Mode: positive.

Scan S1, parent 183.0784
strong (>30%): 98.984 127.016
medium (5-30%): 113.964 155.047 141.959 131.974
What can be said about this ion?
Best structure, with high confidence: Triethyl phosphate, CCOP(=O)(OCC)OCC (C6H15O4P, [M+H]+). Class: Organic phosphoric acids and derivatives. Estimated probability 0.97. Eluted at 175 s.
Ranked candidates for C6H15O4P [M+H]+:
- Triethyl phosphate, CCOP(=O)(OCC)OCC, p=97%
- not listed, p=3%
Fragment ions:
- 155.047 = C4H12O4P+ (loss of C2H4)
- 127.016 = C2H8O4P+ (loss of C4H8)
- 98.984 = H4O4P+ (loss of C6H12)

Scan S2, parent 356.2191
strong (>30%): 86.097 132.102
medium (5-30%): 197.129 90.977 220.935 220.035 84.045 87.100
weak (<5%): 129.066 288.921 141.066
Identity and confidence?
The ion is C17H30N3O5+. Estimated probability 1.00. Eluted at 176 s.
Fragment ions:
- 197.129 = C10H17N2O2+
- 141.066 = C6H9N2O2+
- 132.102 = C6H14NO2+
- 129.066 = C5H9N2O2+
- 86.097 = C5H12N+
- 84.045 = C4H6NO+

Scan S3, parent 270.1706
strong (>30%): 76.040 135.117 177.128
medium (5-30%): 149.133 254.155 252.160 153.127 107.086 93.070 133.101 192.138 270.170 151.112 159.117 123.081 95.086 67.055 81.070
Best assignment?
The ion is C14H24NO4+. Class: Carboxylic acids and derivatives. Estimated probability 1.00. Eluted at 176 s.
Ranked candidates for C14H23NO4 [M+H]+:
- CCCCCC1C(=O)CCC1CC(=O)NCC(=O)O (in silico), p=12%
- not listed, p=88%
Fragment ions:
- 270.170 = C14H24NO4+ precursor
- 252.160 = C14H22NO3+ (loss of H2O)
- 192.138 = C12H18NO+ (loss of C2H6O3)
- 177.128 = C12H17O+ (loss of C2H7NO3)
- 159.117 = C12H15+
- 153.127 = C10H17O+
- 151.112 = C10H15O+
- 149.133 = C11H17+
- 135.117 = C10H15+
- 133.101 = C10H13+
- 123.081 = C8H11O+
- 107.086 = C8H11+
- 95.086 = C7H11+
- 93.070 = C7H9+
- 81.070 = C6H9+
- 76.040 = C2H6NO2+
- 67.055 = C5H7+

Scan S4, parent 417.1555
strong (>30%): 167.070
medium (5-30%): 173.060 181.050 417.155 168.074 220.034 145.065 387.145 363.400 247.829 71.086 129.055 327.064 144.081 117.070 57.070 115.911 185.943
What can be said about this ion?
The ion is C22H25O8+. Estimated probability 0.99. Eluted at 177 s.
Ranked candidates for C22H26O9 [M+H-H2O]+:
- Ciwujiatone, COc1cc(C(=O)C2COC(c3cc(OC)c(O)c(OC)c3)C2CO)cc(OC)c1O, p=34%
- not listed, p=66%
Fragment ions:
- 417.155 = C22H25O8+ precursor
- 387.145 = C21H23O7+ (loss of CH2O)
- 181.050 = C9H9O4+
- 173.060 = C11H9O2+
- 167.070 = C9H11O3+
- 145.065 = C10H9O+
- 129.055 = C6H9O3+
- 117.070 = C9H9+
- 71.086 = C5H11+
- 57.070 = C4H9+

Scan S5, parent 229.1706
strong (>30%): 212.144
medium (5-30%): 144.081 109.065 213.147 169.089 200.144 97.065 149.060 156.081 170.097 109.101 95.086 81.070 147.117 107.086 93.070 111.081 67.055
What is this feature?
Tentative composition C15H21N2+. Estimated probability 0.84. Eluted at 178 s.
Fragment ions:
- 212.144 = C15H18N+ (loss of NH3)
- 200.144 = C14H18N+ (loss of CH3N)
- 170.097 = C12H12N+ (loss of C3H9N)
- 169.089 = C12H11N+•
- 156.081 = C11H10N+ (loss of C4H11N)
- 147.117 = C11H15+ (loss of C4H6N2)
- 144.081 = C10H10N+ (loss of C5H11N)
- 109.101 = C8H13+
- 107.086 = C8H11+
- 95.086 = C7H11+
- 93.070 = C7H9+
- 81.070 = C6H9+
- 67.055 = C5H7+

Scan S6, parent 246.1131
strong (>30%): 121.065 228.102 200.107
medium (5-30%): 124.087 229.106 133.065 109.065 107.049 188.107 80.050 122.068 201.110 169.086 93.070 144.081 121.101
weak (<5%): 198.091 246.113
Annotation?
The ion is C14H16NO3+. Estimated probability 0.94. Eluted at 179 s.
Fragment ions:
- 246.113 = C14H16NO3+ precursor
- 228.102 = C14H14NO2+ (loss of H2O)
- 200.107 = C13H14NO+ (loss of CH2O2)
- 198.091 = C13H12NO+ (loss of CH4O2)
- 188.107 = C12H14NO+ (loss of C2H2O2)
- 169.086 = C9H13O3+ (loss of C5H3N)
- 144.081 = C10H10N+
- 133.065 = C9H9O+
- 121.101 = C9H13+
- 121.065 = C8H9O+
- 109.065 = C7H9O+
- 107.049 = C7H7O+
- 93.070 = C7H9+
- 80.050 = C5H6N+

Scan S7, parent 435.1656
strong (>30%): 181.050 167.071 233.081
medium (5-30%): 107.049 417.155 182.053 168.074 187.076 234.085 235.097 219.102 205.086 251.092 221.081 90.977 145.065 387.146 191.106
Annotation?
C22H27O9+; most likely C22H26O9 as [M+H]+. No structure assigned. Estimated probability 0.95. Eluted at 180 s.
Ranked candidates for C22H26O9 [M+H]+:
- Ciwujiatone, COc1cc(C(=O)C2COC(c3cc(OC)c(O)c(OC)c3)C2CO)cc(OC)c1O, p=45%
- COc1cc(C2OCC3C2COC3(O)c2cc(OC)c(O)c(OC)c2)cc(OC)c1O (in silico), p=3%
- not listed, p=52%
Fragment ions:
- 417.155 = C22H25O8+ (loss of H2O)
- 387.146 = C21H23O7+ (loss of CH4O2)
- 251.092 = C13H15O5+
- 235.097 = C13H15O4+
- 233.081 = C13H13O4+
- 221.081 = C12H13O4+
- 219.102 = C13H15O3+
- 205.086 = C12H13O3+
- 191.106 = C12H15O2+
- 187.076 = C12H11O2+
- 181.050 = C9H9O4+
- 167.071 = C9H11O3+
- 145.065 = C10H9O+
- 107.049 = C7H7O+

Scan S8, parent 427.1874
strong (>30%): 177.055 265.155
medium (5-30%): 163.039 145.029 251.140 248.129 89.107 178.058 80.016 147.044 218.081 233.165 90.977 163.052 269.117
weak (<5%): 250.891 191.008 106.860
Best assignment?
C23H27N2O6+; most likely C23H26N2O6 as [M+H]+. No structure assigned. Class: Phenols. Estimated probability 0.97. Eluted at 182 s.
Ranked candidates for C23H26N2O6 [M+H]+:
- COc1cc(C=CC(=O)NCCCCNC(=O)C=Cc2ccc(O)c(O)c2)ccc1O (in silico), p=20%
- not listed, p=80%
Fragment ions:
- 269.117 = C17H17O3+
- 265.155 = C14H21N2O3+
- 251.140 = C13H19N2O3+
- 248.129 = C14H18NO3+
- 233.165 = C14H21N2O+
- 218.081 = C12H12NO3+
- 177.055 = C10H9O3+
- 163.039 = C9H7O3+
- 147.044 = C9H7O2+
- 145.029 = C9H5O2+
- 89.107 = C4H13N2+

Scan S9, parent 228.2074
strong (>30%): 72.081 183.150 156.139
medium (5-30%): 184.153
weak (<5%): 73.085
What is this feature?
The ion is C12H26N3O+. Estimated probability 0.92. Eluted at 184 s.
Fragment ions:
- 183.150 = C10H19N2O+ (loss of C2H7N)
- 156.139 = C9H18NO+ (loss of C3H8N2)
- 72.081 = C4H10N+

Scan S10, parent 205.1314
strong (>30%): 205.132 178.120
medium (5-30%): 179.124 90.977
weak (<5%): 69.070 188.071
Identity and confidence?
The ion is C10H18N2NaO+. Estimated probability 0.94. Eluted at 184 s.
Fragment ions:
- 205.132 = C10H18N2NaO+ precursor
- 178.120 = C9H17NNaO+ (loss of HCN)
- 69.070 = C5H9+

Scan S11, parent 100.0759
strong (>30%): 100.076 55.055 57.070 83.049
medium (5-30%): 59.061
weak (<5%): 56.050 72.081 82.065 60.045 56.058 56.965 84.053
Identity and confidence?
The ion is C5H10NO+. Estimated probability 1.00. Eluted at 185 s.
Fragment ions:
- 100.076 = C5H10NO+ precursor
- 83.049 = C5H7O+ (loss of NH3)
- 82.065 = C5H8N+ (loss of H2O)
- 72.081 = C4H10N+ (loss of CO)
- 60.045 = C2H6NO+ (loss of C3H4)
- 57.070 = C4H9+ (loss of HNCO)
- 56.050 = C3H6N+ (loss of C2H4O)
- 55.055 = C4H7+ (loss of CH3NO)

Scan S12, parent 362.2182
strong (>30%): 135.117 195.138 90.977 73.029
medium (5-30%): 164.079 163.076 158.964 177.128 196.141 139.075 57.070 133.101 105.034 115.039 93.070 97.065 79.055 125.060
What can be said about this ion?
C17H32NO7+; most likely C17H28O7 as [M+NH4]+. No structure assigned. Estimated probability 0.94. Eluted at 189 s.
Ranked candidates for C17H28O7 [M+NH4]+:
- CCC=CCC1C(CC(=O)O)CCC1OC1OCC(O)C(O)C1O (in silico), p=12%
- not listed, p=88%
Fragment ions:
- 195.138 = C12H19O2+
- 177.128 = C12H17O+
- 163.076 = C10H11O2+
- 139.075 = C8H11O2+
- 135.117 = C10H15+
- 133.101 = C10H13+
- 125.060 = C7H9O2+
- 115.039 = C5H7O3+
- 105.034 = C7H5O+
- 97.065 = C6H9O+
- 93.070 = C7H9+
- 79.055 = C6H7+
- 73.029 = C3H5O2+
- 57.070 = C4H9+

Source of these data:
Sample origin: Mus musculus
Instrument: Q Exactive
Method: C18 positive mode DDA Q Exactive
Material: feces
Dataset: Maternal Infant Mouse Antibiotics
Keywords: antibiotics, milk
Repository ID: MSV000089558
